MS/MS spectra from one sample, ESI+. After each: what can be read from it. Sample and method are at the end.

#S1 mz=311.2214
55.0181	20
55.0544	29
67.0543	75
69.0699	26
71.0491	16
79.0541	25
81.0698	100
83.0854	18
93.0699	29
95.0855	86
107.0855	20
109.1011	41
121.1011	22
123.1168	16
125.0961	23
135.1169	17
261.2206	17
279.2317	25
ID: Composition C18H31O4+; not identified further. Estimated probability 1.00. tR 7.3 min.
Peak assignments: 135.1169 C10H15+ (loss of C8H16O4) | 125.0961 C8H13O+ (loss of C10H18O3) | 123.1168 C9H15+ (loss of C9H16O4) | 121.1011 C9H13+ (loss of C9H18O4) | 109.1011 C8H13+ | 107.0855 C8H11+ | 95.0855 C7H11+ | 93.0699 C7H9+ | 83.0854 C6H11+ | 81.0698 C6H9+ | 79.0541 C6H7+ | 71.0491 C4H7O+ | 69.0699 C5H9+ | 67.0543 C5H7+ | 55.0544 C4H7+ | 55.0181 C3H3O+

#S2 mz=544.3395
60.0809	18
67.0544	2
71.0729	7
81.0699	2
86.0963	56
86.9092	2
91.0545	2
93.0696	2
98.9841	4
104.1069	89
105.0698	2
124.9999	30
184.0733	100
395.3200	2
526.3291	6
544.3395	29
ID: Lipid: LPC 20:4 (C28H50NO7P, [M+H]+). Double-bond position and branching are not determined. tR 7.3 min.
Peak assignments: 544.3395 C28H51NO7P+ precursor | 526.3291 C28H49NO6P+ (loss of H2O) | 184.0733 C5H15NO4P+ | 124.9999 C2H6O4P+ | 104.1069 C5H14NO+ | 86.0963 C5H12N+ | 60.0809 C3H10N+

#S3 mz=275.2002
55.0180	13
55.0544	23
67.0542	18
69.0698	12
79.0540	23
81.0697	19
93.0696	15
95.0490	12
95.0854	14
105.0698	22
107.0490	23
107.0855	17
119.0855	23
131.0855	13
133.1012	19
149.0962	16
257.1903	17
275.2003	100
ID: Composition C18H27O2+; not identified further. Estimated probability 1.00. tR 7.3 min.
Peak assignments: 275.2003 C18H27O2+ precursor | 257.1903 C18H25O+ (loss of H2O) | 149.0962 C10H13O+ (loss of C8H14O) | 133.1012 C10H13+ (loss of C8H14O2) | 131.0855 C10H11+ (loss of C8H16O2) | 119.0855 C9H11+ (loss of C9H16O2) | 107.0855 C8H11+ (loss of C10H16O2) | 107.0490 C7H7O+ (loss of C11H20O) | 105.0698 C8H9+ (loss of C10H18O2) | 95.0854 C7H11+ (loss of C11H16O2) | 95.0490 C6H7O+ (loss of C12H20O) | 93.0696 C7H9+ (loss of C11H18O2) | 81.0697 C6H9+ (loss of C12H18O2) | 79.0540 C6H7+ (loss of C12H20O2) | 69.0698 C5H9+ | 67.0542 C5H7+ | 55.0544 C4H7+ | 55.0180 C3H3O+

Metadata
Source: Mus musculus
Instrument: Q Exactive
Preparation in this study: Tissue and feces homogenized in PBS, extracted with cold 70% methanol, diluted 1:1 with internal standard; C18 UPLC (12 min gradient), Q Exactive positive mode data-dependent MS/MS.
Genotype: Baat knockout
Material: feces
Extract: 70% methanol
Dataset: BAAT knockout mouse metabolome
Tags: Mouse, bile acid, BAAT
Repository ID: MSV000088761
